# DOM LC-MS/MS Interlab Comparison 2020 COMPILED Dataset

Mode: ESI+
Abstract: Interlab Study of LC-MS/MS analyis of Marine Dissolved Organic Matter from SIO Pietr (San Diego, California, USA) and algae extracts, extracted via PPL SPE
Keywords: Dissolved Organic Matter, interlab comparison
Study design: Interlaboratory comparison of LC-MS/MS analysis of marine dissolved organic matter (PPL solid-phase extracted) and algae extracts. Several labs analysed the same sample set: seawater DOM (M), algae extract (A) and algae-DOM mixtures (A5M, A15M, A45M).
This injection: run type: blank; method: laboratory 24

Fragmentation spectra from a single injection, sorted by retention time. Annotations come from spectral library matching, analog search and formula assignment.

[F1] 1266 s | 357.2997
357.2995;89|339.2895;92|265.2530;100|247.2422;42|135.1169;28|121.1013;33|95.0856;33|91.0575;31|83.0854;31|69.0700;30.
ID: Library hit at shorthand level: MG 18:1 | C21H40O4 | [M+H]+. The chain is known only by its carbons and double bonds. Class: monoacylglycerol.
Peak assignments: 357.2995: precursor; 339.2895: C21H39O3+ loss of H2O; 265.2530: C18H33O+ loss of C3H8O3; 247.2422: C18H31+; 135.1169: C10H15+; 121.1013: C9H13+; 95.0856: C7H11+; 83.0854: C6H11+; 69.0700: C5H9+

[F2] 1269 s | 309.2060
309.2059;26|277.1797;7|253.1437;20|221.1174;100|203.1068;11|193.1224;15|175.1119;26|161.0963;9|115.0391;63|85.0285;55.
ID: The ion is C18H29O4+. Confidence 0.97.
Peak assignments: 309.2059: precursor; 277.1797: C17H25O3+ loss of CH4O; 253.1437: C14H21O4+ loss of C4H8; 221.1174: C13H17O3+ loss of C5H12O; 193.1224: C12H17O2+; 175.1119: C12H15O+; 161.0963: C11H13O+; 115.0391: C5H7O3+; 85.0285: C4H5O2+

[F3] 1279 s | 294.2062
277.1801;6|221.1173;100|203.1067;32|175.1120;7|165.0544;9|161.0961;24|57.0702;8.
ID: The ion is C17H28NO3+. Class: Benzene and substituted derivatives. Confidence 1.00.
Peak assignments: 277.1801: C17H25O3+ loss of NH3; 221.1173: C13H17O3+ loss of C4H11N; 175.1120: C12H15O+; 165.0544: C9H9O3+; 161.0961: C11H13O+; 57.0702: C4H9+

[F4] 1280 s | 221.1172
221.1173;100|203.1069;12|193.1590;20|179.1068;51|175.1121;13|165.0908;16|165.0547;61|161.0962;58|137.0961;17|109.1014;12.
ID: The ion is C13H17O3+. Confidence 1.00.
Peak assignments: 221.1173: precursor; 203.1069: C13H15O2+ loss of H2O; 179.1068: C11H15O2+ loss of C2H2O; 175.1121: C12H15O+ loss of CH2O2; 165.0908: C10H13O2+ loss of C3H4O; 165.0547: C9H9O3+ loss of C4H8; 161.0962: C11H13O+ loss of C2H4O2; 137.0961: C9H13O+ loss of C4H4O2; 109.1014: C8H13+

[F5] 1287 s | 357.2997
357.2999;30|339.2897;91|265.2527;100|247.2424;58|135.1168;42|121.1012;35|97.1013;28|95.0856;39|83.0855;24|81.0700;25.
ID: MG 18:1, C21H40O4, [M+H]+ (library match). (monoacylglycerol).
Peak assignments: 357.2999: precursor; 339.2897: C21H39O3+ loss of H2O; 265.2527: C18H33O+ loss of C3H8O3; 247.2424: C18H31+; 135.1168: C10H15+; 121.1012: C9H13+; 97.1013: C7H13+; 95.0856: C7H11+; 83.0855: C6H11+; 81.0700: C6H9+

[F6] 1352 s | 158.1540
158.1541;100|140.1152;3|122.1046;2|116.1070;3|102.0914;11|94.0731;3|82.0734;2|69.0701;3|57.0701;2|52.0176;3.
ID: Likely formula C9H19NO ([M+H]+, ion C9H20NO+). Confidence 0.95.
Peak assignments: 158.1541: precursor; 116.1070: C6H14NO+ loss of C3H6; 102.0914: C5H12NO+ loss of C4H8; 69.0701: C5H9+ loss of C4H11NO; 57.0701: C4H9+
Chance of each structure for C9H19NO [M+H]+: 3-methyl-N-[(2-methylpropan-2-yl)oxy]cyclobutan-1-amine, CC1CC(NOC(C)(C)C)C1 (12%); 3-methyl-N-(2-methylpropyl)butanamide, CC(C)CNC(=O)CC(C)C (4%); N,N-dibutylformamide, CCCCN(C=O)CCCC (4%); not listed (80%)

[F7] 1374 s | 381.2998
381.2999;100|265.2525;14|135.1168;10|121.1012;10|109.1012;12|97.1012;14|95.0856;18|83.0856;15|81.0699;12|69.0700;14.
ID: The ion is C23H41O4+. Class: Glycerolipids. Confidence 1.00.
Peak assignments: 381.2999: precursor; 265.2525: C18H33O+; 135.1168: C10H15+; 121.1012: C9H13+; 109.1012: C8H13+; 97.1012: C7H13+; 95.0856: C7H11+; 83.0856: C6H11+; 81.0699: C6H9+; 69.0700: C5H9+

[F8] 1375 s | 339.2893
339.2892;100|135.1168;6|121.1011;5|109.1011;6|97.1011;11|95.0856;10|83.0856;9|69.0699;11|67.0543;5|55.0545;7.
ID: The ion is C21H39O3+. Class: Glycerolipids. Confidence 1.00.
Peak assignments: 339.2892: precursor; 135.1168: C10H15+; 121.1011: C9H13+; 109.1011: C8H13+; 97.1011: C7H13+; 95.0856: C7H11+; 83.0856: C6H11+; 69.0699: C5H9+; 67.0543: C5H7+; 55.0545: C4H7+
